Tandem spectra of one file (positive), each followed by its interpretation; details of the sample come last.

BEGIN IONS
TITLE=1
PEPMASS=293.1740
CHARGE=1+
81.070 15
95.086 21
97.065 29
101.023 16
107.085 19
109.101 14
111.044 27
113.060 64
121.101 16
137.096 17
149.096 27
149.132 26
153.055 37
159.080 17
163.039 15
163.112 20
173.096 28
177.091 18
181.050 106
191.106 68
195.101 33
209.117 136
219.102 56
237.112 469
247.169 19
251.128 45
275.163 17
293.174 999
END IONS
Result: Likely formula C17H24O4 ([M+H]+, ion C17H25O4+). Estimated probability 0.80. Observed at 318 s.
Annotated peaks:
95.086: C7H11+
97.065: C6H9O+
107.085: C8H11+
111.044: C6H7O2+
113.060: C6H9O2+
149.096: C10H13O+
149.132: C11H17+
153.055: C8H9O3+
163.112: C11H15O+
173.096: C12H13O+
181.050: C9H9O4+
191.106: C12H15O2+
195.101: C11H15O3+
209.117: C12H17O3+
219.102: C13H15O3+
237.112: C13H17O4+
247.169: C16H23O2+
251.128: C14H19O4+
293.174: C17H25O4+ (precursor)

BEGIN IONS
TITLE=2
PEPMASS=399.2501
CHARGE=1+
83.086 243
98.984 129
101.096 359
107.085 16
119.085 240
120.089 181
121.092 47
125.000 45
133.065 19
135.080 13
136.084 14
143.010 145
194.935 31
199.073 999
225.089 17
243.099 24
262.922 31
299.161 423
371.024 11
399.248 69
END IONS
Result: Tentative: Tri(butoxyethyl)phosphate (C18H39O7P, [M+H]+), CCCCOCCOP(=O)(OCCOCCCC)OCCOCCCC, or a close isomer. Class: Organic acids and derivatives > Organic phosphoric acids and derivatives. Observed at 319 s.
Annotated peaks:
83.086: C6H11+
98.984: H4O4P+
101.096: C6H13O+
125.000: C2H6O4P+
143.010: C2H8O5P+
199.073: C6H16O5P+
225.089: C8H18O5P+
243.099: C8H20O6P+
299.161: C12H28O6P+
399.248: C18H40O7P+ (precursor)

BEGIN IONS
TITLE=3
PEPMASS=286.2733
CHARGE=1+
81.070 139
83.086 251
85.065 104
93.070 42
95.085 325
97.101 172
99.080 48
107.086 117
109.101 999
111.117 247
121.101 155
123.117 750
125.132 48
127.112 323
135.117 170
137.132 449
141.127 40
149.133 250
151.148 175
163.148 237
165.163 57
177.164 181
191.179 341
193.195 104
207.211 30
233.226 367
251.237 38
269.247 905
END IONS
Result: Likely formula C17H32O2 ([M+NH4]+, ion C17H36NO2+). Estimated probability 0.95. Observed at 323 s.
Annotated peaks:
81.070: C6H9+
83.086: C6H11+
85.065: C5H9O+
93.070: C7H9+
95.085: C7H11+
97.101: C7H13+
99.080: C6H11O+
107.086: C8H11+
109.101: C8H13+
111.117: C8H15+
121.101: C9H13+
123.117: C9H15+
125.132: C9H17+
127.112: C8H15O+
135.117: C10H15+
137.132: C10H17+
149.133: C11H17+
151.148: C11H19+
191.179: C14H23+
193.195: C14H25+
233.226: C17H29+
269.247: C17H33O2+

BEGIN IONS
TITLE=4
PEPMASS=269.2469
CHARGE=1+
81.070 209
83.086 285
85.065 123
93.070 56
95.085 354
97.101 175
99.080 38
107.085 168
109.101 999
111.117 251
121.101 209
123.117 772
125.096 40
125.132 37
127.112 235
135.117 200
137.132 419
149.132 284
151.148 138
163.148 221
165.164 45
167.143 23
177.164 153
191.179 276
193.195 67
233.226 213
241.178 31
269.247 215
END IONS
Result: Composition C17H33O2+; not identified further. Estimated probability 1.00. Observed at 324 s.
Annotated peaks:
81.070: C6H9+
83.086: C6H11+
85.065: C5H9O+
93.070: C7H9+
95.085: C7H11+
97.101: C7H13+
107.085: C8H11+
109.101: C8H13+
111.117: C8H15+
121.101: C9H13+
123.117: C9H15+
125.096: C8H13O+
127.112: C8H15O+
135.117: C10H15+
137.132: C10H17+
151.148: C11H19+
165.164: C12H21+
191.179: C14H23+
193.195: C14H25+
233.226: C17H29+
269.247: C17H33O2+ (precursor)

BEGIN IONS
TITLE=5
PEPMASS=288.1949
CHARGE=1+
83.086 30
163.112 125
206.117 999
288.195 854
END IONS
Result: Composition C18H26NO2+; not identified further. Estimated probability 0.97. Observed at 331 s.
Annotated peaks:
163.112: C11H15O+
206.117: C12H16NO2+
288.195: C18H26NO2+ (precursor)

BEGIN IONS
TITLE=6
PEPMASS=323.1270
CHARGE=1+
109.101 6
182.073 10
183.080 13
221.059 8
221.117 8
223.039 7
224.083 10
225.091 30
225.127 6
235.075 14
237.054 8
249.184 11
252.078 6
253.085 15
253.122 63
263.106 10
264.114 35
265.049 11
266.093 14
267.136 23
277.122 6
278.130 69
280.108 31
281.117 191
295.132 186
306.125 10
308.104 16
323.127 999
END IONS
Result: Composition C20H19O4+; not identified further. Estimated probability 0.99. Observed at 334 s.
Annotated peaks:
183.080: C13H11O+
225.091: C15H13O2+
235.075: C16H11O2+
237.054: C15H9O3+
253.085: C16H13O3+
253.122: C17H17O2+
263.106: C18H15O2+
264.114: C18H16O2+•
265.049: C16H9O4+
278.130: C19H18O2+•
280.108: C18H16O3+•
281.117: C18H17O3+
295.132: C19H19O3+
323.127: C20H19O4+ (precursor)

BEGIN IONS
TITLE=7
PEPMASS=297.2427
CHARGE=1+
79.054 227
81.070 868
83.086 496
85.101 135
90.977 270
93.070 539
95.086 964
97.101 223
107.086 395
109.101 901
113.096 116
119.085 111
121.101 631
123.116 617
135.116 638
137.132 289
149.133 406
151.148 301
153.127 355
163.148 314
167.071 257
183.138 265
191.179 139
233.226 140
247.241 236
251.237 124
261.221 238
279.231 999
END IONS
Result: Composition C18H33O3+; not identified further. Estimated probability 1.00. Observed at 336 s.
Annotated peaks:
79.054: C6H7+
81.070: C6H9+
83.086: C6H11+
85.101: C6H13+
93.070: C7H9+
95.086: C7H11+
97.101: C7H13+
107.086: C8H11+
109.101: C8H13+
113.096: C7H13O+
119.085: C9H11+
121.101: C9H13+
123.116: C9H15+
135.116: C10H15+
137.132: C10H17+
149.133: C11H17+
151.148: C11H19+
153.127: C10H17O+
163.148: C12H19+
183.138: C11H19O2+
191.179: C14H23+
233.226: C17H29+
251.237: C17H31O+
261.221: C18H29O+
279.231: C18H31O2+

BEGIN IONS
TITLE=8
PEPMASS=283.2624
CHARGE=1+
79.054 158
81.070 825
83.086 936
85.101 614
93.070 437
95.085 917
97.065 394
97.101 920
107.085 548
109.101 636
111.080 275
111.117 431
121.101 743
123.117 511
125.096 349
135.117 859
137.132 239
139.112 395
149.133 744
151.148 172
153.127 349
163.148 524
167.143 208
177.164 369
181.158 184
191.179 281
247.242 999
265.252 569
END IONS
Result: Composition C18H35O2+; not identified further. Estimated probability 1.00. Observed at 339 s.
Annotated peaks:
79.054: C6H7+
81.070: C6H9+
83.086: C6H11+
85.101: C6H13+
93.070: C7H9+
95.085: C7H11+
97.065: C6H9O+
97.101: C7H13+
107.085: C8H11+
109.101: C8H13+
111.080: C7H11O+
111.117: C8H15+
121.101: C9H13+
123.117: C9H15+
125.096: C8H13O+
135.117: C10H15+
137.132: C10H17+
139.112: C9H15O+
149.133: C11H17+
151.148: C11H19+
153.127: C10H17O+
167.143: C11H19O+
181.158: C12H21O+
247.242: C18H31+
265.252: C18H33O+

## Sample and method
Organism or sample type: Homo sapiens
Instrument: Q Exactive
Preparation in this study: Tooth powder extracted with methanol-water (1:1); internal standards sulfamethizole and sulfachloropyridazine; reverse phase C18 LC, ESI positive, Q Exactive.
Clinical group: no disease reported
Extract: methanol-water (1:1)
Method: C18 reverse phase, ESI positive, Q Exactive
Material: tooth powder
Study: phase2 1000 teeth
Tags: Teeth, Stains
